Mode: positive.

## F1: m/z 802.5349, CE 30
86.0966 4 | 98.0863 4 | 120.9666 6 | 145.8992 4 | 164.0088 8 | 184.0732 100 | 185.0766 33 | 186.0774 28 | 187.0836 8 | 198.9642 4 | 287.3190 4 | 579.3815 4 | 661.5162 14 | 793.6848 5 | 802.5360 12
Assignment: The ion is C44H78NNaO8P+. Class: Glycerophospholipids. Another ion of the same compound would help confirm this. Estimated probability 0.98. RT 771 s.
Annotated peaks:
802.5360 C44H78NNaO8P+ (precursor)
579.3815 C33H56O6P+
164.0088 C2H8NNaO4P+
86.0966 C5H12N+

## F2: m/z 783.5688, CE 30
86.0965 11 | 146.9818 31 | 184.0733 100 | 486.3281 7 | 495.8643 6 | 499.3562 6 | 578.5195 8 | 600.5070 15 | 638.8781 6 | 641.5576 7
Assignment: No annotation. RT 772 s.

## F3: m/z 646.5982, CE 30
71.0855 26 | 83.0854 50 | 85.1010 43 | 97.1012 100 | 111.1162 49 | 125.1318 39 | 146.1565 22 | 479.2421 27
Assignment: Ion formula probably C38H80NO6+. Another ion of the same compound would help confirm this. Estimated probability 0.73. RT 777 s.
Annotated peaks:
125.1318 C9H17+
111.1162 C8H15+
97.1012 C7H13+
85.1010 C6H13+
83.0854 C6H11+
71.0855 C5H11+

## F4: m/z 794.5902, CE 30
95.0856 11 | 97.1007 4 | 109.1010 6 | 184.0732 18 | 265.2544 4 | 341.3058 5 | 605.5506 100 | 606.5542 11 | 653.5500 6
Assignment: phosphatidylglycerol (or its isomer BMP); PG 36:1; C42H81O10P; [M+NH4]+. RT 791 s.
Annotated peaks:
605.5506 C39H73O4+
109.1010 C8H13+
97.1007 C7H13+
95.0856 C7H11+

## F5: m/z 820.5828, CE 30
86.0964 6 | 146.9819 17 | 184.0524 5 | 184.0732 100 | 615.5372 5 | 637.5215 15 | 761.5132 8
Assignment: The ion is C45H84NNaO8P+. Class: Glycerophospholipids. Another ion of the same compound would help confirm this. Estimated probability 0.98. RT 802 s.
Annotated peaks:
146.9819 C2H5NaO4P+
86.0964 C5H12N+

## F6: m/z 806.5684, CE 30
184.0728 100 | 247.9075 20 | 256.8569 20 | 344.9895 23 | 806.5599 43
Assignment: The ion is C44H82NNaO8P+. Class: Glycerophospholipids. Another ion of the same compound would help confirm this. Estimated probability 0.94. RT 810 s.

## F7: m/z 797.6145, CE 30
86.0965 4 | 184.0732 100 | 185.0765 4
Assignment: No annotation. RT 812 s.

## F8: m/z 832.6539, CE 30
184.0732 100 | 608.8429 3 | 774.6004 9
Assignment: Not annotated. RT 844 s.

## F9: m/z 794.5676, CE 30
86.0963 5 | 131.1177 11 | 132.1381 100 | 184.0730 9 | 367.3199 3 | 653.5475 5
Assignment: The ion is C43H82NNaO8P+. Class: Glycerophospholipids. Another ion of the same compound would help confirm this. Estimated probability 0.96. RT 852 s.
Annotated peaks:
132.1381 C7H18NO+
86.0963 C5H12N+

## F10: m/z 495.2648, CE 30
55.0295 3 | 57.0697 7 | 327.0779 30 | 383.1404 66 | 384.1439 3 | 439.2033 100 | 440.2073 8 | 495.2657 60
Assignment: The ion is C30H40O4P+. Class: Organic phosphoric acids and derivatives. Possibly formed in the source. Estimated probability 1.00. RT 853 s.
Annotated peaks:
495.2657 C30H40O4P+ (precursor)
439.2033 C26H32O4P+ (loss of C4H8)
383.1404 C22H24O4P+
327.0779 C18H16O4P+
57.0697 C4H9+

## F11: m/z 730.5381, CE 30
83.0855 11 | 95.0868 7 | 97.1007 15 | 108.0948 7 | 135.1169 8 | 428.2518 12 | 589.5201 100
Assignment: Likely formula C40H76NO8P ([M+H]+, ion C40H77NO8P+). Class: Glycerophospholipids. Estimated probability 0.98. RT 855 s.
Annotated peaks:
135.1169 C10H15+
97.1007 C7H13+
83.0855 C6H11+

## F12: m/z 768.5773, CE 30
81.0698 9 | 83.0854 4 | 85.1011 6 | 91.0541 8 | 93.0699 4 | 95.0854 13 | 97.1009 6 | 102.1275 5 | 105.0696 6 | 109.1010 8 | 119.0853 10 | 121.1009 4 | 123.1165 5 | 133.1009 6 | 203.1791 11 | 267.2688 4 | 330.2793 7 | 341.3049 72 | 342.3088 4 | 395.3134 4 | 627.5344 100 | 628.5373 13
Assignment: The ion is best explained as C40H83NO10P+. RT 856 s.
Annotated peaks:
341.3049 C21H41O3+
330.2793 C22H36NO+
203.1791 C15H23+
133.1009 C10H13+
123.1165 C9H15+
119.0853 C9H11+
109.1010 C8H13+
105.0696 C8H9+
102.1275 C6H16N+
97.1009 C7H13+
95.0854 C7H11+
93.0699 C7H9+
91.0541 C7H7+
85.1011 C6H13+
83.0854 C6H11+
81.0698 C6H9+

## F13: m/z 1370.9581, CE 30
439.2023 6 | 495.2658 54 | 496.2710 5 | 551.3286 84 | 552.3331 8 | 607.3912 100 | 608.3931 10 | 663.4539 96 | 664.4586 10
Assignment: No confident match or formula. RT 856 s.

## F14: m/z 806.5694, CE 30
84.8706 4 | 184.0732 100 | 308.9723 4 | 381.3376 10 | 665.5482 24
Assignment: The ion is C46H81NO8P+. Class: Glycerophospholipids. Estimated probability 0.98. RT 857 s.
Annotated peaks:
665.5482 C44H73O4+
184.0732 C5H15NO4P+

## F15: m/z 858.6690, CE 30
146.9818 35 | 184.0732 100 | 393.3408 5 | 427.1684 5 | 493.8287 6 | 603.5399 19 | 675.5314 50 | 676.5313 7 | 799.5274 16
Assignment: Unassigned. RT 862 s.

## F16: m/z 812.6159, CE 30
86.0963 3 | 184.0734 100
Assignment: Likely formula C46H86NO8P ([M+H]+, ion C46H87NO8P+). Class: Glycerophospholipids. Estimated probability 0.94. RT 871 s.
Annotated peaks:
184.0734 C5H15NO4P+

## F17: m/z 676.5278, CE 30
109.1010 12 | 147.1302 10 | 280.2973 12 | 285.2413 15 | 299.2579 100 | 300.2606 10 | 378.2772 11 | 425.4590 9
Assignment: Likely formula C37H74NO7P ([M+H]+, ion C37H75NO7P+). Class: Glycerophospholipids. Estimated probability 0.96. RT 877 s.
Annotated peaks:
378.2772 C19H41NO4P+
299.2579 C18H35O3+
285.2413 C17H33O3+
109.1010 C8H13+

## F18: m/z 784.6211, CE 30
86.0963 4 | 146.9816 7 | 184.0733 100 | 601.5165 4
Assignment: Likely formula C45H86NO7P ([M+H]+, ion C45H87NO7P+). Class: Glycerophospholipids. Estimated probability 0.93. RT 879 s.
Annotated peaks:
184.0733 C5H15NO4P+
86.0963 C5H12N+

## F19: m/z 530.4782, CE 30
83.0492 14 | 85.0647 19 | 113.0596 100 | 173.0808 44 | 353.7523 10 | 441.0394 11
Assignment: Likely formula C31H60O5 ([M+NH4]+, ion C31H64NO5+). Estimated probability 0.88. RT 882 s.
Annotated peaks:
173.0808 C8H13O4+
113.0596 C6H9O2+
85.0647 C5H9O+
83.0492 C5H7O+

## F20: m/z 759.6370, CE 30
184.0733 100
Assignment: [M+H]+ of SM 38:1;O2, C43H87N2O6P. Estimated probability 1.00. RT 903 s.
Annotated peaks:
184.0733 C5H15NO4P+

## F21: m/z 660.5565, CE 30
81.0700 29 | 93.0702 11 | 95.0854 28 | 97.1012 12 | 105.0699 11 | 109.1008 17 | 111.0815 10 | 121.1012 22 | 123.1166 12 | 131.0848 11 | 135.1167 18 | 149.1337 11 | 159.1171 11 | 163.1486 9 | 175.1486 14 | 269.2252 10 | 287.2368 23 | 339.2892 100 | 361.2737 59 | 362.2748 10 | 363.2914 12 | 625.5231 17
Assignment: Ion formula probably C41H74NO5+. RT 913 s.
Annotated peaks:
363.2914 C26H37N+•
361.2737 C23H37O3+
339.2892 C21H39O3+
287.2368 C20H31O+
269.2252 C20H29+
175.1486 C13H19+
163.1486 C12H19+
159.1171 C12H15+
135.1167 C10H15+
131.0848 C10H11+
123.1166 C9H15+
121.1012 C9H13+
109.1008 C8H13+
105.0699 C8H9+
97.1012 C7H13+
95.0854 C7H11+
93.0702 C7H9+
81.0700 C6H9+

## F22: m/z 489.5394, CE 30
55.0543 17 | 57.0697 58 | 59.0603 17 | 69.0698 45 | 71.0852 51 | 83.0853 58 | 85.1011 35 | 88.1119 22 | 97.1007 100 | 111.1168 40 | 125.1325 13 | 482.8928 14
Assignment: Precursor ion composition C35H69+; no structure assigned. RT 913 s.
Annotated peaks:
125.1325 C9H17+
111.1168 C8H15+
97.1007 C7H13+
85.1011 C6H13+
83.0853 C6H11+
71.0852 C5H11+
69.0698 C5H9+
57.0697 C4H9+
55.0543 C4H7+

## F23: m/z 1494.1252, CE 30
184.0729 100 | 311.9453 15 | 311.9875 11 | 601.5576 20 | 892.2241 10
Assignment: Not annotated. RT 914 s.

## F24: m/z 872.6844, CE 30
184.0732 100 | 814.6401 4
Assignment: Unknown. RT 916 s.

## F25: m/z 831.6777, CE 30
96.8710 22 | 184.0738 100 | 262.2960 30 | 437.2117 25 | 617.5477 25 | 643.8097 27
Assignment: Not annotated. RT 917 s.

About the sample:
Acquired on: Thermo Orbitrap ID-X Tribrid
Method: positive mode lipidomics, C18
Run type: pooled QC
Run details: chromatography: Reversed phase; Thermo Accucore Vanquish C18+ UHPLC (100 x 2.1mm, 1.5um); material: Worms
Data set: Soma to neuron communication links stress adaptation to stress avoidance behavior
